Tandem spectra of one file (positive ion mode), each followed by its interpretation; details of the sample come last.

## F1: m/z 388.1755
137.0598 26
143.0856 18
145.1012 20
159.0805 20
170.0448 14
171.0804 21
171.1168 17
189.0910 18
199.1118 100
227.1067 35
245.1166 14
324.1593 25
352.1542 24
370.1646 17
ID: C21H26NO6+; most likely C21H25NO6 as [M+H]+. No structure assigned. Confidence 0.97. It comes off at 253 s.
Annotated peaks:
- m/z 370.1646 C21H24NO5+ loss of H2O
- m/z 352.1542 C21H22NO4+ loss of 2 H2O
- m/z 324.1593 C20H22NO3+ loss of CH2O2 + H2O
- m/z 245.1166 C15H17O3+ loss of C6H9NO3
- m/z 227.1067 C15H15O2+ loss of C6H11NO4
- m/z 199.1118 C14H15O+ loss of C7H11NO5
- m/z 189.0910 C12H13O2+ loss of C9H13NO4
- m/z 171.1168 C13H15+
- m/z 171.0804 C12H11O+
- m/z 170.0448 C7H8NO4+
- m/z 159.0805 C11H11O+
- m/z 145.1012 C11H13+
- m/z 143.0856 C11H11+
- m/z 137.0598 C8H9O2+
Possible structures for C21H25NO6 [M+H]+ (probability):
- CC=C(C=C(C)C=CC=CC=C(C)C(=O)C1C(=O)NC2(O)CCOC12)C(=O)O: 32%
- something else: 68%

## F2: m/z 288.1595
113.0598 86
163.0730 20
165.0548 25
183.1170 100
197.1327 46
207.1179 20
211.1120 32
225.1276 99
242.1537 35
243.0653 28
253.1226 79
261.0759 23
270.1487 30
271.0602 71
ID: Composition C17H22NO3+; not identified further. Confidence 0.99. It comes off at 254 s.
Annotated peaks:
- m/z 270.1487 C17H20NO2+ loss of H2O
- m/z 253.1226 C17H17O2+ loss of H2O + NH3
- m/z 242.1537 C16H20NO+ loss of CH2O2
- m/z 225.1276 C16H17O+ loss of CH5NO2
- m/z 211.1120 C15H15O+ loss of C2H7NO2
- m/z 207.1179 C16H15+ loss of CH7NO3
- m/z 197.1327 C15H17+ loss of C2H5NO3
- m/z 183.1170 C14H15+ loss of C3H7NO3
- m/z 165.0548 C9H9O3+ loss of C8H13N
- m/z 113.0598 C6H9O2+ loss of C11H13NO

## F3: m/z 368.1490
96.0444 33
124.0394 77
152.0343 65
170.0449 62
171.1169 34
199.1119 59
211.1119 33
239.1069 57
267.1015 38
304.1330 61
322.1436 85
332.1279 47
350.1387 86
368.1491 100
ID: Composition C21H22NO5+; not identified further. Confidence 1.00. It comes off at 254 s.
Annotated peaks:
- m/z 368.1491 C21H22NO5+ precursor
- m/z 350.1387 C21H20NO4+ loss of H2O
- m/z 332.1279 C21H18NO3+ loss of 2 H2O
- m/z 322.1436 C20H20NO3+ loss of CH2O2
- m/z 304.1330 C20H18NO2+ loss of CH2O2 + H2O
- m/z 267.1015 C17H15O3+ loss of C4H7NO2
- m/z 239.1069 C16H15O2+ loss of C5H7NO3
- m/z 211.1119 C15H15O+ loss of C6H7NO4
- m/z 199.1119 C14H15O+ loss of C7H7NO4
- m/z 171.1169 C13H15+ loss of C8H7NO5
- m/z 170.0449 C7H8NO4+ loss of C14H14O
- m/z 152.0343 C7H6NO3+
- m/z 124.0394 C6H6NO2+
- m/z 96.0444 C5H6NO+

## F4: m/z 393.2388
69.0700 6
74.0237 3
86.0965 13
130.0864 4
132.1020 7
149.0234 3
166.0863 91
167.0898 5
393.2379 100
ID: C21H33N2O5+; most likely C21H32N2O5 as [M+H]+. No structure assigned. Class: Carboxylic acids and derivatives. Confidence 0.82. It comes off at 254 s.
Annotated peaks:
- m/z 393.2379 C21H33N2O5+ precursor
- m/z 166.0863 C9H12NO2+
- m/z 132.1020 C6H14NO2+
- m/z 86.0965 C5H12N+
- m/z 69.0700 C5H9+

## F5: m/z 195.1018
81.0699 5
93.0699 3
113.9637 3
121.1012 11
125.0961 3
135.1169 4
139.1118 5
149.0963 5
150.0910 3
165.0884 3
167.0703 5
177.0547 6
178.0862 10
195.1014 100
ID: Composition C11H15O3+; not identified further. Confidence 0.98. It comes off at 255 s.
Annotated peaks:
- m/z 195.1014 C11H15O3+ precursor
- m/z 167.0703 C9H11O3+ loss of C2H4
- m/z 149.0963 C10H13O+ loss of CH2O2
- m/z 139.1118 C9H15O+ loss of C2O2
- m/z 125.0961 C8H13O+ loss of C3H2O2
- m/z 121.1012 C9H13+ loss of C2H2O3
- m/z 93.0699 C7H9+ loss of C4H6O3
- m/z 81.0699 C6H9+ loss of C5H6O3
Possible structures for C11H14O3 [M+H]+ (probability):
- CCC1=CC(C)C2C(=O)OC(=O)C2C1: 10%
- 5,6,7a-trimethyl-4,7-dihydro-3aH-2-benzofuran-1,3-dione, CC1=C(C)CC2(C)C(=O)OC(=O)C2C1: 9%
- 5-propyl-3a,4,7,7a-tetrahydro-2-benzofuran-1,3-dione, CCCC1=CCC2C(=O)OC(=O)C2C1: 6%
- something else: 75%

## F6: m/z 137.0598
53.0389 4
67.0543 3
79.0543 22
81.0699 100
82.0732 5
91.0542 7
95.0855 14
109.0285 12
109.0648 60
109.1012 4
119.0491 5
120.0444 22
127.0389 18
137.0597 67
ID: Composition C8H9O2+; not identified further. Confidence 1.00. Co-elutes with F1, which gives this ion as a fragment: possibly formed in the source. It comes off at 255 s.
Annotated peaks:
- m/z 137.0597 C8H9O2+ precursor
- m/z 119.0491 C8H7O+ loss of H2O
- m/z 109.0648 C7H9O+ loss of CO
- m/z 109.0285 C6H5O2+ loss of C2H4
- m/z 91.0542 C7H7+ loss of CH2O2
- m/z 81.0699 C6H9+ loss of C2O2
- m/z 79.0543 C6H7+ loss of C2H2O2

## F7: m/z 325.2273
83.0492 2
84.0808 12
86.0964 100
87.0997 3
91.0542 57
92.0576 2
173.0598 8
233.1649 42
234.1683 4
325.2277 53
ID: C21H29N2O, seen as [M]+. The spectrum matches Denatonium, CC[N+](CC)(CC(=O)Nc1c(C)cccc1C)Cc1ccccc1 (MSI level 2). Belongs to Carboxylic acids and derivatives. It comes off at 255 s.
Annotated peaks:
- m/z 325.2277 C21H29N2O+ precursor
- m/z 233.1649 C14H21N2O+ loss of C7H8
- m/z 91.0542 C7H7+ benzyl/tropylium
- m/z 86.0964 C5H12N+
- m/z 84.0808 C5H10N+

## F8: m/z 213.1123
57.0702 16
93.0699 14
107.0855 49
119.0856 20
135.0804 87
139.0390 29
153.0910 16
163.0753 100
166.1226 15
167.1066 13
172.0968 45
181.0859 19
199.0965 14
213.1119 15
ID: Composition C11H17O4+; not identified further. Confidence 1.00. It comes off at 256 s.
Annotated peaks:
- m/z 213.1119 C11H17O4+ precursor
- m/z 199.0965 C10H15O4+ loss of CH2
- m/z 181.0859 C10H13O3+ loss of CH4O
- m/z 167.1066 C10H15O2+ loss of CH2O2
- m/z 163.0753 C10H11O2+ loss of CH6O2
- m/z 153.0910 C9H13O2+ loss of C2H4O2
- m/z 139.0390 C7H7O3+ loss of C4H10O
- m/z 135.0804 C9H11O+ loss of C2H6O3
- m/z 119.0856 C9H11+ loss of C2H6O4
- m/z 107.0855 C8H11+ loss of C3H6O4
- m/z 93.0699 C7H9+ loss of C4H8O4
- m/z 57.0702 C4H9+ loss of C7H8O4

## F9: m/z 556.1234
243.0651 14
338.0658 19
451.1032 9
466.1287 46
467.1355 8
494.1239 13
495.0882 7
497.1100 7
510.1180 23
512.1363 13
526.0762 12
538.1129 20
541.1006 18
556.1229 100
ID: C30H22NO10+; most likely C30H21NO10 as [M+H]+. No structure assigned. Confidence 0.96. It comes off at 257 s.
Annotated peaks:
- m/z 556.1229 C30H22NO10+ precursor
- m/z 541.1006 C29H19NO10+•
- m/z 538.1129 C30H20NO9+ loss of H2O
- m/z 526.0762 C28H16NO10+ loss of C2H6
- m/z 512.1363 C29H22NO8+ loss of CO2
- m/z 510.1180 C29H20NO8+ loss of CH2O2
- m/z 497.1100 C28H19NO8+•
- m/z 494.1239 C29H20NO7+ loss of CH2O3
- m/z 467.1355 C28H21NO6+•
- m/z 466.1287 C28H20NO6+ loss of C2H2O4
- m/z 451.1032 C24H19O9+ loss of C6H3NO
- m/z 338.0658 C18H12NO6+
- m/z 243.0651 C14H11O4+

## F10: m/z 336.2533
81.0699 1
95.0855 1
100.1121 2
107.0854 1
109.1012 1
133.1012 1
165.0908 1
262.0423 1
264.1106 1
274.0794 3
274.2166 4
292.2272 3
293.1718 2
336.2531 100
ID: Composition C20H34NO3+; not identified further. Confidence 1.00. It comes off at 257 s.
Annotated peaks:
- m/z 336.2531 C20H34NO3+ precursor
- m/z 292.2272 C18H30NO2+ loss of C2H4O
- m/z 274.2166 C18H28NO+ loss of C2H6O2
- m/z 165.0908 C10H13O2+ loss of C10H21NO
- m/z 133.1012 C10H13+
- m/z 109.1012 C8H13+
- m/z 107.0854 C8H11+
- m/z 95.0855 C7H11+
- m/z 81.0699 C6H9+

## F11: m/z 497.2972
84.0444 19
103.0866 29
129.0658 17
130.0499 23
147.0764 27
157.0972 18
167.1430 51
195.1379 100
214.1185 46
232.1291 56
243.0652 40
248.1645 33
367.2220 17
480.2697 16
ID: C24H41N4O7+; most likely C24H40N4O7 as [M+H]+. No structure assigned. This ion alone may not settle the call. Confidence 0.92. It comes off at 258 s.
Annotated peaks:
- m/z 480.2697 C24H38N3O7+ loss of NH3
- m/z 367.2220 C19H31N2O5+ loss of C5H10N2O2
- m/z 248.1645 C15H22NO2+
- m/z 243.0652 C14H11O4+
- m/z 232.1291 C9H18N3O4+
- m/z 214.1185 C9H16N3O3+
- m/z 195.1379 C12H19O2+
- m/z 167.1430 C11H19O+
- m/z 157.0972 C7H13N2O2+
- m/z 147.0764 C5H11N2O3+
- m/z 130.0499 C5H8NO3+
- m/z 129.0658 C5H9N2O2+
- m/z 103.0866 C4H11N2O+
- m/z 84.0444 C4H6NO+

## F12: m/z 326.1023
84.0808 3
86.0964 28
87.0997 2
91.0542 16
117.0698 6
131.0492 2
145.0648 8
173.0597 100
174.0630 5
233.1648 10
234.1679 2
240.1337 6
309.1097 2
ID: Composition C18H16NO5+; not identified further. Class: Benzene and substituted derivatives. Confidence 1.00. It comes off at 258 s.
Annotated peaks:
- m/z 173.0597 C11H9O2+ loss of C7H7NO3
- m/z 145.0648 C10H9O+ loss of C8H7NO4
- m/z 117.0698 C9H9+
- m/z 91.0542 C7H7+

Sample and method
Species: Alternaria
Mass spectrometer: Q Exactive
Preparation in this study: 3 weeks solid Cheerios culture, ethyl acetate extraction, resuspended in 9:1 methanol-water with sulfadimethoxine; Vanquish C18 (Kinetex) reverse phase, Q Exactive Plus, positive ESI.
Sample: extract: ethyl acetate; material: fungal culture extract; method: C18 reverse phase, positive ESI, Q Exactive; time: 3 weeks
Study: Chemical and Genetic Fungal Diversity
Accession: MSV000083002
